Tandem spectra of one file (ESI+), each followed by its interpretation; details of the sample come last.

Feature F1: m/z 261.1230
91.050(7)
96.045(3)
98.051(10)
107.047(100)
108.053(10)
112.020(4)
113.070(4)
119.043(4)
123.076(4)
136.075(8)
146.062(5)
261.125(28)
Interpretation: [M+H]+ of C14H16N2O3: cyclo(tyrosyl-prolyl), O=C1NC(Cc2ccc(O)cc2)C(=O)N2CCCC12, or an isomer much like it. Likely class: Carboxylic acids and derivatives. (p = 0.93). tR 5.3 min.
Possible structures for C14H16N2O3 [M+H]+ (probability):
  cyclo(tyrosyl-prolyl), O=C1NC(Cc2ccc(O)cc2)C(=O)N2CCCC12: 0.93
  none of these: 0.07
Peak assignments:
  91.050 C2H7N2O2+
  107.047 C7H7O+
  136.075 C8H10NO+
  261.125 precursor

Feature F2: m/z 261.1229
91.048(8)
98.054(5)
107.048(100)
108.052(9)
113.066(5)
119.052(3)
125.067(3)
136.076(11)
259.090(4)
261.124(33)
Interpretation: [M+H]+ of C14H16N2O3: cyclo(tyrosyl-prolyl), O=C1NC(Cc2ccc(O)cc2)C(=O)N2CCCC12, or an isomer much like it. Likely class: Carboxylic acids and derivatives. (p = 0.98). tR 5.4 min.
Possible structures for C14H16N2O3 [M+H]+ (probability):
  cyclo(tyrosyl-prolyl), O=C1NC(Cc2ccc(O)cc2)C(=O)N2CCCC12: 0.98
  none of these: 0.02
Peak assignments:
  91.048 C2H7N2O2+
  107.048 C7H7O+
  136.076 C8H10NO+
  261.124 precursor

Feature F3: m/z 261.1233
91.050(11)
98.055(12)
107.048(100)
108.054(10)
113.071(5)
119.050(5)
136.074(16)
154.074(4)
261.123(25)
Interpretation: [M+H]+ of C14H16N2O3. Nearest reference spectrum cyclo(tyrosyl-prolyl), O=C1C(Cc2ccc(O)cc2)N=C(O)C2CCCN12; the fit is partial, so an isomer is as likely. Belongs to Carboxylic acids and derivatives. tR 5.6 min.
Peak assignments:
  91.050 C2H7N2O2+
  107.048 C7H7O+
  113.071 C5H9N2O+
  119.050 C8H7O+
  136.074 C8H10NO+
  261.123 precursor

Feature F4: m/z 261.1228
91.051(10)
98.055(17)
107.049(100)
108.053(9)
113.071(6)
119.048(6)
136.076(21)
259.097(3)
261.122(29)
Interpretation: Tentative: cyclo(tyrosyl-prolyl) (C14H16N2O3, [M+H]+), O=C1C(Cc2ccc(O)cc2)N=C(O)C2CCCN12, or a close isomer. (Organic acids and derivatives > Carboxylic acids and derivatives). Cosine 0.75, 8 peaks. tR 5.6 min.
Peak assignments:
  91.051 C2H7N2O2+
  107.049 C7H7O+
  113.071 C5H9N2O+
  119.048 C8H7O+
  136.076 C8H10NO+
  261.122 precursor

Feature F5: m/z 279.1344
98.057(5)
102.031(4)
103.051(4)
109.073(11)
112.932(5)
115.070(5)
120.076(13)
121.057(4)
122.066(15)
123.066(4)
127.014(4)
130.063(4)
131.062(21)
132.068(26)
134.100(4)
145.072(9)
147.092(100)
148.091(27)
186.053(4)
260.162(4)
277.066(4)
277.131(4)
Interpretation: Composition C14H19N2O4+; not identified further. Another ion of the same compound would help confirm this. (p = 0.90). tR 5.7 min.
Peak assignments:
  103.051 C3H7N2O2+
  123.066 C4H11O4+
  130.063 C9H8N+
  147.092 C9H11N2+

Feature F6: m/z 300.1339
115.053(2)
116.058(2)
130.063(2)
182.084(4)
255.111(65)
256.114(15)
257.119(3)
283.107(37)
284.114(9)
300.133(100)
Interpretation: Likely formula C16H17N3O3 ([M+H]+, ion C16H18N3O3+). (p = 0.96). tR 6.2 min.
Peak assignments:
  255.111 C15H15N2O2+
  283.107 C16H15N2O3+
  300.133 precursor

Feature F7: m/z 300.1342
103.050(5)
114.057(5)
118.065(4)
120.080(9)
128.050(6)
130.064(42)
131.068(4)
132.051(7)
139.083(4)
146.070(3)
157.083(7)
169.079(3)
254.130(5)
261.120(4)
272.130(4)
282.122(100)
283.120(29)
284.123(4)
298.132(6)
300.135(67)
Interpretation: Likely formula C16H17N3O3 ([M+H]+, ion C16H18N3O3+). (p = 0.82). tR 7.4 min.
Possible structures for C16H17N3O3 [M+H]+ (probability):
  O=C1C2CC3(O)c4ccccc4NC3N2C(=O)C2CCCN12: 0.22
  O=C1NC(CC23OC2Nc2ccccc23)C(=O)N2CCCC12 (in silico): 0.06
  CC12CCC(=O)N1C(Cc1c[nH]c3ccccc13)C(=O)N2O: 0.04
  none of these: 0.68
Peak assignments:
  103.050 C3H7N2O2+
  118.065 C8H8N+
  120.080 C8H10N+
  128.050 C9H6N+
  130.064 C9H8N+
  254.130 C15H16N3O+
  282.122 C16H16N3O2+

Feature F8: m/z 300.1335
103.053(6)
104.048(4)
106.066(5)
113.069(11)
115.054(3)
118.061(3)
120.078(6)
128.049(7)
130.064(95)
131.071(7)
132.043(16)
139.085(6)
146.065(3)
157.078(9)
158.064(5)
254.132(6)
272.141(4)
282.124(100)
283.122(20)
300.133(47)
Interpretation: Composition C16H18N3O3+; not identified further. (p = 0.95). tR 7.5 min.
Peak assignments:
  103.053 C8H7+
  104.048 C7H6N+
  106.066 C7H8N+
  113.069 C5H9N2O+
  128.049 C9H6N+
  130.064 C9H8N+
  131.071 C6H11O3+
  132.043 C8H6NO+
  139.085 C7H11N2O+
  282.124 C16H16N3O2+
  300.133 precursor

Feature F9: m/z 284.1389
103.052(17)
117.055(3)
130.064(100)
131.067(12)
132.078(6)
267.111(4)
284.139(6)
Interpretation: C16H17N3O2, seen as [M+H]+. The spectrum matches cyclo(L-Trp-L-Pro), O=C1NC(Cc2c[nH]c3ccccc23)C(=O)N2CCCC12 (MSI level 2). Belongs to Organic acids and derivatives > Carboxylic acids and derivatives. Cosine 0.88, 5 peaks. tR 8.6 min.
Peak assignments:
  103.052 C8H7+
  130.064 C9H8N+ indolylmethyl (quinolinium)
  132.078 C4H10N3O2+
  284.139 precursor

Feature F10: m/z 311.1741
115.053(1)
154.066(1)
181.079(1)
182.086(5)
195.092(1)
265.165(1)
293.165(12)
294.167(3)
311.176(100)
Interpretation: Likely formula C19H22N2O2 ([M+H]+, ion C19H23N2O2+). (p = 0.96). tR 10.4 min.
Possible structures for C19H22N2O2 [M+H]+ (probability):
  O=C(O)CCCCCCCc1nccc2c1[nH]c1ccccc12 (in silico): 0.17
  9-cyclopenta[f]indazol-3-ylnonanoic acid, O=C(O)CCCCCCCCC1=NN=c2cc3c(cc21)=CC=C3: 0.12
  none of these: 0.71
Peak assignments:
  115.053 C9H7+
  154.066 C11H8N+
  195.092 C13H11N2+
  293.165 C19H21N2O+
  311.176 precursor

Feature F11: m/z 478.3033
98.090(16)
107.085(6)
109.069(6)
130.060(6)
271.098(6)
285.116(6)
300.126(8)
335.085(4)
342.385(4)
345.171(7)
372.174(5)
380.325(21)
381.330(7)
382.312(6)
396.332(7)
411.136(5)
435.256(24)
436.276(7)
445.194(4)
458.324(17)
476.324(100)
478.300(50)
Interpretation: No annotation. tR 11.5 min.

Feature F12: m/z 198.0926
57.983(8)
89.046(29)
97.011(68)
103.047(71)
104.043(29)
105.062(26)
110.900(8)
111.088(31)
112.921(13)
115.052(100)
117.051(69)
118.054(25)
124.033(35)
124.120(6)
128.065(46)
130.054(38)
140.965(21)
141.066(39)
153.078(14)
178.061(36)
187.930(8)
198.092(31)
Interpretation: Unassigned. tR 11.6 min.

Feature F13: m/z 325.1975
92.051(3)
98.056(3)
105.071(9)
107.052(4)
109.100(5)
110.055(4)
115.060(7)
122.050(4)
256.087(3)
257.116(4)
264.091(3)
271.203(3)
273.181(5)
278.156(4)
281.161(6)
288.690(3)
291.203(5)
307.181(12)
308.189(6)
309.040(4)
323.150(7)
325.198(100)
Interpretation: Not annotated. tR 13.9 min.

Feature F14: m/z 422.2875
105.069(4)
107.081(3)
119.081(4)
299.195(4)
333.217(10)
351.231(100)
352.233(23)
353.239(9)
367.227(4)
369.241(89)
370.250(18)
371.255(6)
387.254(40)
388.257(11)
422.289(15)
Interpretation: Likely formula C24H36O5 ([M+NH4]+, ion C24H40NO5+). (p = 0.95). tR 14.7 min.
Possible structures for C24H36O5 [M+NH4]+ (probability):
  3a-7,12-diketo-cholanic-acid, CC(CCC(=O)O)C1CCC2C3C(=O)CC4CC(O)CCC4(C)C3CC(=O)C12C: 0.15
  3alpha,12alpha-Dihydroxy-6-oxo-5beta-chol-7-en-24-oic Acid, CC(CCC(=O)O)C1CCC2C3=CC(=O)C4CC(O)CCC4(C)C3CC(O)C21C: 0.06
  6,7-diketolithocholic acid, CC(CCC(=O)O)C1CCC2C3C(=O)C(=O)C4CC(O)CCC4(C)C3CCC12C: 0.05
  none of these: 0.74
Peak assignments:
  333.217 C24H29O+
  351.231 C24H31O2+
  369.241 C24H33O3+
  387.254 C24H35O4+
  422.289 precursor

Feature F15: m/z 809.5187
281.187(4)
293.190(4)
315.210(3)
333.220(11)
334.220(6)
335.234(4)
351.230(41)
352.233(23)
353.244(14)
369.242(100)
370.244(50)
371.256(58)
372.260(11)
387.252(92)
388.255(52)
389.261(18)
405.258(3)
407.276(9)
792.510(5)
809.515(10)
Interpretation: Composition C48H73O10+; not identified further. (p = 0.96). tR 15.2 min.
Peak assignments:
  293.190 C21H25O+
  333.220 C24H29O+
  335.234 C24H31O+
  351.230 C24H31O2+
  353.244 C24H33O2+
  369.242 C24H33O3+
  371.256 C24H35O3+
  387.252 C24H35O4+
  407.276 C24H39O5+
  809.515 precursor

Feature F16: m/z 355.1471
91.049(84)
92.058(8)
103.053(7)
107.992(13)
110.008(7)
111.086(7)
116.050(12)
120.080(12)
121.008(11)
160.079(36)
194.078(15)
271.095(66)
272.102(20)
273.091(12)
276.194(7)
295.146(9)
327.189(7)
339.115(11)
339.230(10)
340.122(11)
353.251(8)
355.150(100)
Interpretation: Not annotated. tR 15.5 min.

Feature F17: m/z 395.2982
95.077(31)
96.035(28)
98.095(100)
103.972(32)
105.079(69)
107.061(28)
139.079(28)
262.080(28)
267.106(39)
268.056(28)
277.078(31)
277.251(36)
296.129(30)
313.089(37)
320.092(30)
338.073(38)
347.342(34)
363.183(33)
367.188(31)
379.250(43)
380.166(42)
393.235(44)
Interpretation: No annotation. tR 17.0 min.

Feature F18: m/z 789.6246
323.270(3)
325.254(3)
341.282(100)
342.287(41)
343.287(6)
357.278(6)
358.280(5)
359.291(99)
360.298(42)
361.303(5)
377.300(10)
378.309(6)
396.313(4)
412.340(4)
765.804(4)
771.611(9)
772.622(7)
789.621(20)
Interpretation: Best ion formula, uncertain: C48H85O8+. Likely class: Steroids and steroid derivatives. (p = 0.88). tR 17.3 min.
Peak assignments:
  341.282 C24H37O+
  357.278 C24H37O2+
  359.291 C24H39O2+
  377.300 C24H41O3+
  771.611 C48H83O7+
  789.621 precursor

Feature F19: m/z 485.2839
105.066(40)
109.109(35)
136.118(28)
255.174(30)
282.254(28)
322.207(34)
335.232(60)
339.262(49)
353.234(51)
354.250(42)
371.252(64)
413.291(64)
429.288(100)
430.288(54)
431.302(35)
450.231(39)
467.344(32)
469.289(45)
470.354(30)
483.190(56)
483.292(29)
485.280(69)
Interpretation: No annotation. tR 17.4 min.

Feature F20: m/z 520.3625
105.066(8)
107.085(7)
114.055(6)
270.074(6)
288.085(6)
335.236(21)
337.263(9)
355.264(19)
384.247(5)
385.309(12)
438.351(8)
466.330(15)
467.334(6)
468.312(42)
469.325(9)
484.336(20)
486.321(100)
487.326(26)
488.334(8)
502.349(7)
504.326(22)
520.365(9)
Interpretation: Best ion formula, uncertain: C30H50NO6+. (p = 0.59). tR 17.6 min.
Peak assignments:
  107.085 C8H11+
  114.055 C5H8NO2+
  355.264 C24H35O2+
  385.309 C26H41O2+
  438.351 C26H48NO4+
  466.330 C30H44NO3+
  468.312 C29H42NO4+
  484.336 C30H46NO4+
  486.321 C29H44NO5+
  488.334 C29H46NO5+
  502.349 C30H48NO5+
  504.326 C29H46NO6+
  520.365 precursor

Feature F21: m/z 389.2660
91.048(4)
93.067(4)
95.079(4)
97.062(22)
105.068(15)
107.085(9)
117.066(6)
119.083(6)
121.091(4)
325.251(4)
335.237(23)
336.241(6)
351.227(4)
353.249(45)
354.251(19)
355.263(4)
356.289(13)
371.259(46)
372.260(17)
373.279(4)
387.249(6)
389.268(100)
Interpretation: Composition C24H37O4+; not identified further. Likely class: Steroids and steroid derivatives. Possibly formed in the source. (p = 1.00). tR 17.7 min.
Peak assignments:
  105.068 C8H9+
  107.085 C8H11+
  119.083 C9H11+
  325.251 C23H33O+
  335.237 C24H31O+
  353.249 C24H33O2+
  371.259 C24H35O3+
  389.268 precursor

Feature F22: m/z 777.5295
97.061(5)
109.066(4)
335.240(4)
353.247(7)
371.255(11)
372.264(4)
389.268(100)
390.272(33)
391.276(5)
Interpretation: Best ion formula, uncertain: C48H73O8+. Likely class: Steroids and steroid derivatives. (p = 0.89). tR 17.8 min.
Peak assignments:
  335.240 C17H35O6+
  353.247 C24H33O2+
  371.255 C24H35O3+
  389.268 C24H37O4+

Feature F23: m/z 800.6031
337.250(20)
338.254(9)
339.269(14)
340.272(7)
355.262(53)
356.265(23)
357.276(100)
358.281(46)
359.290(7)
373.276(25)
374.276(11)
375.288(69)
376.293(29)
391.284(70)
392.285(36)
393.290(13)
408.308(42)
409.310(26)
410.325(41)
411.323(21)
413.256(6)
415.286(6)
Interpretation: Composition C48H82NO8+; not identified further. Likely class: Steroids and steroid derivatives. (p = 0.93). tR 18.3 min.
Peak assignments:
  337.250 C24H33O+
  339.269 C24H35O+
  355.262 C24H35O2+
  357.276 C24H37O2+
  359.290 C24H39O2+
  375.288 C24H39O3+
  391.284 C24H39O4+
  408.308 C24H42NO4+
  410.325 C24H44NO4+
  411.323 C28H43O2+

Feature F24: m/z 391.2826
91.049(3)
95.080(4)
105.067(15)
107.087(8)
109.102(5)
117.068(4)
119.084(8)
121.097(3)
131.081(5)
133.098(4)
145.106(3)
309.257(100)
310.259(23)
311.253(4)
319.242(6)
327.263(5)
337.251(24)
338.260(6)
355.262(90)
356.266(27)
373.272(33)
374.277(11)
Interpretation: Level 2: 12-Ketolithocholic acid | C24H38O4 | [M+H]+ | CC(CCC(=O)O)C1CCC2C3CCC4CC(O)CCC4(C)C3CC(=O)C12C. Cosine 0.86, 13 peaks. tR 18.6 min.
Peak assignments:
  309.257 C23H33+
  319.242 C24H31+
  327.263 C23H35O+
  337.251 C24H33O+
  355.262 C24H35O2+
  373.272 C24H37O3+

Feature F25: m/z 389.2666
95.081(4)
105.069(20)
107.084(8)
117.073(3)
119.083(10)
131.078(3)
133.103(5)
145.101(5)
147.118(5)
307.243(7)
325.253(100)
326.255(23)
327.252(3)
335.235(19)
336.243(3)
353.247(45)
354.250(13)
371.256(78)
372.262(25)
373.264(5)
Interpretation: Composition C24H37O4+; not identified further. Likely class: Steroids and steroid derivatives. (p = 1.00). tR 19.1 min.
Peak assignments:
  105.069 C8H9+
  107.084 C8H11+
  119.083 C9H11+
  145.101 C11H13+
  147.118 C11H15+
  307.243 C23H31+
  325.253 C23H33O+
  335.235 C24H31O+
  353.247 C24H33O2+
  371.256 C24H35O3+

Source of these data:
Species: Bacteria (unidentified marine isolate)
Acquired on: micrOTOF-Q II
Material: bacterial culture extract
Method: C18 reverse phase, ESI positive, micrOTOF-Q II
Extract: ethyl acetate
Insecticidal activity class: C
Medium: A1 liquid medium
Data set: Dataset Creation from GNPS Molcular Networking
Keywords: Marine, Bacteria
MassIVE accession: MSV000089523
